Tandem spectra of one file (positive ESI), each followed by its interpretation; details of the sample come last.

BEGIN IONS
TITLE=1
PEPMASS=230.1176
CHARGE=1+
80.050 4
86.097 2
91.055 3
103.055 3
105.070 100 C8H9+
117.070 9 C9H9+
131.049 2
148.086 2
160.829 2
167.084 2
172.112 19 C12H14N+ loss of C2H2O2
182.097 5 C13H12N+ loss of CH4O2
184.112 49 C13H14N+ loss of CH2O2
200.107 2
202.122 4
212.107 33 C14H14NO+ loss of H2O
224.812 4
230.119 4 C14H16NO2+ (precursor)
END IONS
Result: Likely formula C14H15NO2 ([M+H]+, ion C14H16NO2+). RT = 4.0 min.
Structure candidates for C14H15NO2 [M+H]+, most likely first: Ganodine, O=Cc1ccc(CO)n1CCc1ccccc1 (30%); O=C(CO)c1cccn1CCc1ccccc1 (in silico) (6%); other (64%)

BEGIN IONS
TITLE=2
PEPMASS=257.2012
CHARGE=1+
105.070 40 C8H9+
113.008 3
140.069 5
153.138 4 C9H17N2+
257.201 100 C17H25N2+ (precursor)
END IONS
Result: The ion is C17H25N2+. RT = 3.7 min

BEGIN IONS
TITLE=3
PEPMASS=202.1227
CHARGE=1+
70.066 42 C4H8N+
80.986 3
91.055 63 C7H7+
115.055 7 C9H7+ loss of C4H9NO
120.154 3
129.070 67 C10H9+ loss of C3H7NO
133.065 19 C9H9O+ loss of C4H7N
157.101 100 C12H13+ loss of CH3NO
174.128 26 C12H16N+ loss of CO
184.112 6 C13H14N+ loss of H2O
185.097 15 C13H13O+ loss of NH3
202.123 15 C13H16NO+ (precursor)
END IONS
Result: The ion is C13H16NO+. RT = 3.5 min

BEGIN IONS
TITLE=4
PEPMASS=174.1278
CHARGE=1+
57.034 5
57.070 2
91.055 3
106.065 2
118.065 8 C8H8N+ loss of C4H8
129.070 2
132.081 26 C9H10N+ loss of C3H6
145.088 5 C10H11N+•
146.081 3
158.096 5 C11H12N+ loss of CH4
159.104 7 C11H13N+•
166.213 2
174.128 100 C12H16N+ (precursor)
END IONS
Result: Tentative: 2,2,4-Trimethyl-1,2-dihydroquinoline (C12H15N, [M+H]+), CC1=CC(C)(C)Nc2ccccc21, or a close isomer. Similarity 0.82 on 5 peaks. RT = 3.6 min

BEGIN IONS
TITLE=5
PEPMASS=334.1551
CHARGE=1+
130.065 100 C9H8N+
144.044 33 C9H6NO+
171.091 6
188.069 14
189.102 40 C11H13N2O+
217.097 46 C12H13N2O2+
224.815 11
241.097 17 C14H13N2O2+ loss of C6H7N
245.107 52 C17H13N2+ loss of C3H7NO2
273.102 19 C18H13N2O+ loss of C2H7NO
334.153 17 C20H20N3O2+ (precursor)
END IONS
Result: Likely formula C20H19N3O2 ([M+H]+, ion C20H20N3O2+). Likely class: Indoles and derivatives. RT = 3.6 min

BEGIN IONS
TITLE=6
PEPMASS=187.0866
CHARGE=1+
55.935 7
83.086 5
88.022 14
130.065 6 C9H8N+ loss of C2H3NO
142.053 3
142.065 5 C10H8N+ loss of CH3NO
144.081 100 C10H10N+ loss of HNCO
159.092 7 C10H11N2+ loss of CO
170.060 64 C11H8NO+ loss of NH3
187.087 30 C11H11N2O+ (precursor)
END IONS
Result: Likely formula C11H10N2O ([M+H]+, ion C11H11N2O+). RT = 3.5 min

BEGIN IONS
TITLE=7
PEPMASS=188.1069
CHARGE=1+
103.054 3
105.033 3
111.840 3
121.065 100 C8H9O+ loss of C4H5N
149.045 8
167.055 45
188.108 17 C12H14NO+ (precursor)
END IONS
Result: The ion is C12H14NO+. RT = 3.9 min

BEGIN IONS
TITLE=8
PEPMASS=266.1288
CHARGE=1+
120.080 3
121.076 8 C7H9N2+
123.092 16 C7H11N2+
139.087 100 C7H11N2O+
144.045 30 C9H6NO+
149.071 23 C8H9N2O+
224.812 8
266.129 18 C16H16N3O+ (precursor)
END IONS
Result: Likely formula C16H15N3O ([M+H]+, ion C16H16N3O+). RT = 3.5 min

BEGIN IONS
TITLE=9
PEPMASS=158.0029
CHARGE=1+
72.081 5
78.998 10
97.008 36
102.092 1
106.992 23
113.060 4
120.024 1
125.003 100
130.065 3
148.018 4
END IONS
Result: Unknown. RT = 3.8 min

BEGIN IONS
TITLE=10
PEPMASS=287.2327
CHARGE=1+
55.055 4
69.070 5 C5H9+
72.081 50 C4H10N+
86.097 100 C5H12N+
110.120 5
174.149 35 C9H20NO2+
222.773 4
224.808 11
END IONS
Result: Likely formula C15H30N2O3 ([M+H]+, ion C15H31N2O3+). RT = 3.6 min

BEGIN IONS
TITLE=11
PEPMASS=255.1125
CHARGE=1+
58.941 3
81.034 5 C5H5O+
110.060 40 C6H8NO+
138.055 53 C7H8NO2+
144.043 4
170.096 3
184.075 4
185.107 39 C12H13N2+ loss of C3H2O2
210.091 4
211.123 5 C14H15N2+ loss of CO2
213.102 100 C13H13N2O+ loss of C2H2O
213.125 6
219.113 18
219.139 6
237.101 5
255.112 23 C15H15N2O2+ (precursor)
END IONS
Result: The ion is C15H15N2O2+. RT = 3.4 min.
Structure candidates for C15H14N2O2 [M+H]+, most likely first: 3-[2-(1H-indol-3-yl)-2-oxoethylidene]piperidin-2-one, O=C1NCCCC1=CC(=O)c1c[nH]c2ccccc12 (25%); other (75%)

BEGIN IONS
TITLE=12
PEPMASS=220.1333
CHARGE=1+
68.007 2
70.066 18 C4H8N+
71.050 4 C4H7O+
91.055 100 C7H7+
97.065 2
105.070 4
115.054 2
129.070 19 C10H9+ loss of C3H9NO2
133.064 7 C9H9O+ loss of C4H9NO
157.101 44 C12H13+ loss of CH5NO2
174.128 34 C12H16N+ loss of CH2O2
175.112 28 C12H15O+ loss of CH3NO
182.079 2
184.112 2
185.095 5 C13H13O+ loss of H2O + NH3
202.124 4
END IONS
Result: Likely formula C13H17NO2 ([M+H]+, ion C13H18NO2+). RT = 3.5 min

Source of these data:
Organism or sample type: Escherichia coli
Instrument: Q Exactive HF
Preparation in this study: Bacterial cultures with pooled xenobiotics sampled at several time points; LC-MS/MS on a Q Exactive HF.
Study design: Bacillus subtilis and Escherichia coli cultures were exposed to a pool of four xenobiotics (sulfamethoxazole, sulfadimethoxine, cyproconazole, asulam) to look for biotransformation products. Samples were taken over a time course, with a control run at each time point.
Method: Q Exactive HF
Time: time point 4
Title: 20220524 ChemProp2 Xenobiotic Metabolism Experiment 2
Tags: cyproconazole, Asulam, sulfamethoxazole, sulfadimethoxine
